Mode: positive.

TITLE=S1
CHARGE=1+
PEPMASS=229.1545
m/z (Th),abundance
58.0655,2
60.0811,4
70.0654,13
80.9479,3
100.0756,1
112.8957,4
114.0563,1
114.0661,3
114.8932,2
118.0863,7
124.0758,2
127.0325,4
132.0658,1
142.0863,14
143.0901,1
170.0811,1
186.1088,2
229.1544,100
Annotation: The ion is C11H21N2O3+. Likely class: Carboxylic acids and derivatives. Estimated probability 0.99. Observed at 19 s.
Structure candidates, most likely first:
- Tmap, CC(C(=O)N1CCCC1C(=O)[O-])[N+](C)(C)C as [M]+ 24%
- C[N+](C)(C)CC(=O)N1CCCCC1C(=O)O as [M]+ (in silico) 4%
- C[N+](C)(C)CCC(=O)N1CCCC1C(=O)O as [M]+ (in silico) 3%
- other 69%

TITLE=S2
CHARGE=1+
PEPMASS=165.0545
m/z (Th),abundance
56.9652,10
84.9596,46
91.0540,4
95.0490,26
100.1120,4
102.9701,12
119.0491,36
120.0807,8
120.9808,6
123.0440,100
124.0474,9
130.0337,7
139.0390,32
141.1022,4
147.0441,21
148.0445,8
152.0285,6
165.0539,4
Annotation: Assigned ions: 139.0390 C7H7O3+, 123.0440 C7H7O2+, 119.0491 C8H7O+. The ion is C9H9O3+. Estimated probability 1.00. Observed at 22 s.

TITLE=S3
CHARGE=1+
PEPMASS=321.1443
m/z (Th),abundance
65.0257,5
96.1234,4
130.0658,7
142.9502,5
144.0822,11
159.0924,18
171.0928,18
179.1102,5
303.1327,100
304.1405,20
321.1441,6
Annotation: Fragments: 303.1327 C16H19N2O4+, 171.0928 C11H11N2+, 159.0924 C10H11N2+, 130.0658 C9H8N+. Ion C16H21N2O5+; neutral C16H20N2O5, RDBE 8; structure open. Observed at 39 s.

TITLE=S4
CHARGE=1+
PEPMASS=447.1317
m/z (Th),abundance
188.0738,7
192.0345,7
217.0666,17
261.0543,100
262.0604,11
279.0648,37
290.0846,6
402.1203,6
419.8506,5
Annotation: No confident match or formula. Observed at 42 s.

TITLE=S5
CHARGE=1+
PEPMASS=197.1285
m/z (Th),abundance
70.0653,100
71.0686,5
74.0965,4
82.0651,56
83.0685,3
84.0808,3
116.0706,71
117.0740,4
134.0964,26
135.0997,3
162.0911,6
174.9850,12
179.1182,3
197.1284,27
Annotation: Peaks explained: 116.0706 C5H10NO2+, 70.0653 C4H8N+. The ion is C10H17N2O2+. Likely class: Carboxylic acids and derivatives. Estimated probability 1.00. Observed at 45 s.

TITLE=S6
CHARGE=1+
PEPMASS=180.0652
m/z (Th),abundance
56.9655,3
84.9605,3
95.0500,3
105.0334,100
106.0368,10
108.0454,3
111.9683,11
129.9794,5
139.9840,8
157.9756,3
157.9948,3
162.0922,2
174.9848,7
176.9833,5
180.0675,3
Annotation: The ion is C9H10NO3+. Estimated probability 1.00. Observed at 75 s.

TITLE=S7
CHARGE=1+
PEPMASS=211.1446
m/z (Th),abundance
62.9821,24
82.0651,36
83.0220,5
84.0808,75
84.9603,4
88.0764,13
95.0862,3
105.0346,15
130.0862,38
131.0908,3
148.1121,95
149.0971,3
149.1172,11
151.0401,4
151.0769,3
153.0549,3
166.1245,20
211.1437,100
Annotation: Fragments: 148.1121 C10H14N+, 130.0862 C6H12NO2+, 84.0808 C5H10N+. The ion is C11H19N2O2+. Likely class: Carboxylic acids and derivatives. Estimated probability 1.00. Observed at 84 s.
Structure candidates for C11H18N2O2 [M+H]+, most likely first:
- NC(CCCCNC1=CC=CC1)C(=O)O (in silico) 11%
- NC(CCCCN1C=CC=CC1)C(=O)O (in silico) 6%
- other 83%

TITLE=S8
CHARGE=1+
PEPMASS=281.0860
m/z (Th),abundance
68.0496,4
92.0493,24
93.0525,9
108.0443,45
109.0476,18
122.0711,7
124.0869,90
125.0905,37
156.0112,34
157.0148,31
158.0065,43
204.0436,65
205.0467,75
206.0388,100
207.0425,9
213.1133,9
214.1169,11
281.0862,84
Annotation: Not annotated. Observed at 113 s.

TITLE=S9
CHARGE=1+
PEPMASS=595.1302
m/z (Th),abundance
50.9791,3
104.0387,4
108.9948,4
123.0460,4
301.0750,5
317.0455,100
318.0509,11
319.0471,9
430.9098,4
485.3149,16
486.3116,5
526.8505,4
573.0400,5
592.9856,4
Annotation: Unknown. Observed at 114 s.

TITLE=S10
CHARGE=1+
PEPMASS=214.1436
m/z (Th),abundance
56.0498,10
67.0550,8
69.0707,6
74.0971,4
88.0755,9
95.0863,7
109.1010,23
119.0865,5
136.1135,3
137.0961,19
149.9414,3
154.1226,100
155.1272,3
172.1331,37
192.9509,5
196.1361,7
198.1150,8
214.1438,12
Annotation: Peaks explained: 172.1331 C9H18NO2+, 154.1226 C9H16NO+, 137.0961 C9H13O+, 109.1010 C8H13+. The ion is C11H20NO3+. Estimated probability 0.99. Observed at 122 s.

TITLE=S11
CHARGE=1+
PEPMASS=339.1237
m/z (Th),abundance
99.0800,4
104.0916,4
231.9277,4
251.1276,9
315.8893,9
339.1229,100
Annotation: No confident match or formula. Observed at 156 s.

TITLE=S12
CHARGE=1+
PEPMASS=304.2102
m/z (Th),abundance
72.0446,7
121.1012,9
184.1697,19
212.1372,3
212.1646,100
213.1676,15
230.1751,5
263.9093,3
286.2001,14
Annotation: Likely formula C15H29NO5 ([M+H]+, ion C15H30NO5+). Estimated probability 1.00. Observed at 179 s.
Structure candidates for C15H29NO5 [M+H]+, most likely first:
- CN(C)C(=O)CCCCCCCCC(=O)OCC(O)CO (in silico) 21%
- other 79%

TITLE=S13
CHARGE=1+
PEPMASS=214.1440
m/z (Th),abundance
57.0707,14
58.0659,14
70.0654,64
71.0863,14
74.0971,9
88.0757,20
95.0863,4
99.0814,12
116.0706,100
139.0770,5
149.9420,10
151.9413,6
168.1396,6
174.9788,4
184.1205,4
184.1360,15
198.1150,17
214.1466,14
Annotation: Fragment formulas: 116.0706 C5H10NO2+, 88.0757 C4H10NO+, 70.0654 C4H8N+, 57.0707 C4H9+. Likely formula C11H19NO3 ([M+H]+, ion C11H20NO3+). Estimated probability 0.90. Observed at 183 s.
Structure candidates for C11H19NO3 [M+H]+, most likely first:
- 1-(4-methylpentanoyl)pyrrolidine-2-carboxylic acid, CC(C)CCC(=O)N1CCCC1C(=O)O (in silico) 11%
- 1-hexanoylpyrrolidine-2-carboxylic acid, CCCCCC(=O)N1CCCC1C(=O)O 8%
- other 81%

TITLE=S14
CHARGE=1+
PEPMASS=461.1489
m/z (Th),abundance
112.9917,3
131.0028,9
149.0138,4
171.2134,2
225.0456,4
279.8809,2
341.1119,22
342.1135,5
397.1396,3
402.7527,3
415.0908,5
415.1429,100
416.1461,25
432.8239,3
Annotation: Not annotated. Observed at 201 s.

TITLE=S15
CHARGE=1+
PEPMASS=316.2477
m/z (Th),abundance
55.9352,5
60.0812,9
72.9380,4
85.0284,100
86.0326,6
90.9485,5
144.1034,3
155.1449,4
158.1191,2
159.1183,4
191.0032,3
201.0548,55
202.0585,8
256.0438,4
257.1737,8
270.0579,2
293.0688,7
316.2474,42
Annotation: Fragments: 257.1737 C14H25O4+, 85.0284 C4H5O2+, 60.0812 C3H10N+. acylcarnitine; CAR 10:0; C17H33NO4; [M+H]+. Observed at 232 s.

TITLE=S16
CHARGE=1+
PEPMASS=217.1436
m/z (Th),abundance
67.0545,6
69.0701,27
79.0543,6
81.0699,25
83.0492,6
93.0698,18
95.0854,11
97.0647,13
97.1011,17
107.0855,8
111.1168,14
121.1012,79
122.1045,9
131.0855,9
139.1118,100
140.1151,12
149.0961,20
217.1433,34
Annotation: Main product ions: 149.0961 C10H13O+, 139.1118 C9H15O+, 121.1012 C9H13+, 93.0698 C7H9+, 81.0699 C6H9+, 69.0701 C5H9+. 10-Methoxy-10-oxodecanoic acid, C11H20O4, [M+H]+, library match (level 2). SMILES COC(=O)CCCCCCCCC(=O)O Lipid shorthand: FA 10:1;O2 methyl ester. Observed at 233 s.

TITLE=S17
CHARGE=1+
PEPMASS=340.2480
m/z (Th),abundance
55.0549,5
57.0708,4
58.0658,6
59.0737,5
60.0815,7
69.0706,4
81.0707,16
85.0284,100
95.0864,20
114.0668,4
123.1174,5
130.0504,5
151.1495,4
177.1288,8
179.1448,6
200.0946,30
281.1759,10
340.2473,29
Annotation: Assigned ions: 281.1759 C16H25O4+, 95.0864 C7H11+, 85.0284 C4H5O2+, 81.0707 C6H9+, 60.0815 C3H10N+, 58.0658 C3H8N+. [M+H]+ of CAR 12:2, C19H33NO4 (rule-based lipid annotation). Observed at 239 s.

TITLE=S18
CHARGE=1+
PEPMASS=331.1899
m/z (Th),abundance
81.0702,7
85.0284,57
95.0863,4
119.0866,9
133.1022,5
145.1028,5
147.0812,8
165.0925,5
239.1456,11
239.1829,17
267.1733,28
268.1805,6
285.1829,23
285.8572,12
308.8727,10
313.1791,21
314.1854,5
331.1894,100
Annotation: Peaks explained: 313.1791 C20H25O3+, 285.1829 C19H25O2+, 267.1733 C19H23O+, 85.0284 C4H5O2+. Ion formula probably C20H27O4+. Estimated probability 0.69. Observed at 241 s.

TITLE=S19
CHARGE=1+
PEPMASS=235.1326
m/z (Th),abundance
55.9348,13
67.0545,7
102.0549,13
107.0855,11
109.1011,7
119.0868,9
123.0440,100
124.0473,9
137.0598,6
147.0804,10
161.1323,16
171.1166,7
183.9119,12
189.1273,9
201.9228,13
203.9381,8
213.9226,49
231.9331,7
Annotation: The ion is C14H19O3+. Another ion of the same compound would help confirm this. Estimated probability 0.95. Observed at 250 s.

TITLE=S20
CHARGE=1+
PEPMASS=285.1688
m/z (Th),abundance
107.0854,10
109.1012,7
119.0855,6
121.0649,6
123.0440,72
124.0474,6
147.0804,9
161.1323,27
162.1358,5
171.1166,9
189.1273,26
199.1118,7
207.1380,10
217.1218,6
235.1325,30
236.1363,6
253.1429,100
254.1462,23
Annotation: Main product ions: 253.1429 C14H21O4+, 235.1325 C14H19O3+, 189.1273 C13H17O+, 161.1323 C12H17+, 123.0440 C7H7O2+, 107.0854 C8H11+. Likely formula C15H24O5 ([M+H]+, ion C15H25O5+). Estimated probability 0.97. Observed at 251 s.

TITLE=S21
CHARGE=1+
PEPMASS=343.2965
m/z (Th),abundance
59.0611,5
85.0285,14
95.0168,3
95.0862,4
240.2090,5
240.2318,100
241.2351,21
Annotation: Fragment formulas: 240.2318 C15H30NO+, 85.0285 C4H5O2+. The ion is C19H39N2O3+. Estimated probability 1.00. Observed at 251 s.

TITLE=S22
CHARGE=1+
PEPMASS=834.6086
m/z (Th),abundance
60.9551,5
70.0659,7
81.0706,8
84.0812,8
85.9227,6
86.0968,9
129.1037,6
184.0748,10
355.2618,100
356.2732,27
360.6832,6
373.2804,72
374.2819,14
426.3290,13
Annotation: Fragment formulas: 355.2618 C24H35O2+, 184.0748 C12H10NO+, 81.0706 C6H9+. The ion is C48H84NO10+. Estimated probability 0.95. Observed at 258 s.

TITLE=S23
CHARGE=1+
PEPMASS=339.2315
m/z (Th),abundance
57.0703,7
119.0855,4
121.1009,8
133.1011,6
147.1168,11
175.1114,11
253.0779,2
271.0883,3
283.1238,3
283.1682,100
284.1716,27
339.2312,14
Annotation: Fragments: 283.1682 C19H23O2+, 175.1114 C12H15O+, 147.1168 C11H15+, 121.1009 C9H13+. The ion is C23H31O2+. Estimated probability 0.92. Observed at 259 s.

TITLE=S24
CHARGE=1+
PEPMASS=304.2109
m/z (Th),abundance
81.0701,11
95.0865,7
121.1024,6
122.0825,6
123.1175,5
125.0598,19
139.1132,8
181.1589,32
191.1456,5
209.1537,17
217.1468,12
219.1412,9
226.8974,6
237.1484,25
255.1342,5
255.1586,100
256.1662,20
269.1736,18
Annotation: Fragment formulas: 255.1586 C14H23O4+, 237.1484 C14H21O3+, 181.1589 C12H21O+. Likely formula C15H26O5 ([M+NH4]+, ion C15H30NO5+). Estimated probability 0.95. Observed at 261 s.

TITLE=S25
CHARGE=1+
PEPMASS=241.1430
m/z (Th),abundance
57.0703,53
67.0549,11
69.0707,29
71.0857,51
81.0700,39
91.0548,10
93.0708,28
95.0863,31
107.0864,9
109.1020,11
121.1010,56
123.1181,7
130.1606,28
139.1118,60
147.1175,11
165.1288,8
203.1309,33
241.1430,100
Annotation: Fragment formulas: 139.1118 C9H15O+, 121.1010 C9H13+, 71.0857 C5H11+, 57.0703 C4H9+. The ion is C13H21O4+. Estimated probability 0.99. Observed at 264 s.

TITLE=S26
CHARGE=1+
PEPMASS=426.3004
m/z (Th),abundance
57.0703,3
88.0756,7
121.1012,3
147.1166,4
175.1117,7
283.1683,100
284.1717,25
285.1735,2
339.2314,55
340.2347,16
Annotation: The ion is C27H40NO3+. Estimated probability 0.99. Observed at 269 s.

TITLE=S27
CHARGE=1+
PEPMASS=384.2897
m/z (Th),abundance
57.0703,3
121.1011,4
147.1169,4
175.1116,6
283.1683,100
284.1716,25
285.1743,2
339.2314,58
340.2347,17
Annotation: Peaks explained: 339.2314 C23H31O2+, 283.1683 C19H23O2+, 175.1116 C12H15O+, 121.1011 C9H13+. The ion is C25H38NO2+. Estimated probability 0.97. Observed at 269 s.

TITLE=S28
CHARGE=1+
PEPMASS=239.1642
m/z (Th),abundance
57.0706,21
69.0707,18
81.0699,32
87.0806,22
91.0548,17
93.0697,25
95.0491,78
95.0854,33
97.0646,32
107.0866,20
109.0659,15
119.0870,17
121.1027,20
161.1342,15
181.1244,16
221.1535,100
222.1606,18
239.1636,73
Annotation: Peaks explained: 221.1535 C14H21O2+, 95.0854 C7H11+, 95.0491 C6H7O+. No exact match. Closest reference: FA 18:2;O3 ([M+H-2H2O]+ 293.2111), shifted by -54.0470 (-C4H6). That gives C14H23O3+. The scaffold is a hypothesis. Observed at 272 s.

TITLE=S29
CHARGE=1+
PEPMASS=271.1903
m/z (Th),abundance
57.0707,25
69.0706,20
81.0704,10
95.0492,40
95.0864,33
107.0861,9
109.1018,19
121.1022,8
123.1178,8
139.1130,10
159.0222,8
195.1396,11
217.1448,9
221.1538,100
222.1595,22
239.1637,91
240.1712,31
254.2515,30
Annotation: Assigned ions: 239.1637 C14H23O3+, 221.1538 C14H21O2+, 95.0492 C6H7O+. Likely formula C15H26O4 ([M+H]+, ion C15H27O4+). Estimated probability 0.91. Observed at 274 s.

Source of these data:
Species: Homo sapiens
Instrument: Q Exactive
Preparation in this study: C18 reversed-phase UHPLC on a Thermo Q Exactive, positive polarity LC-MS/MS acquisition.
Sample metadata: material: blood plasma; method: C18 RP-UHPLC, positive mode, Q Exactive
Study: ONR HumanStudy
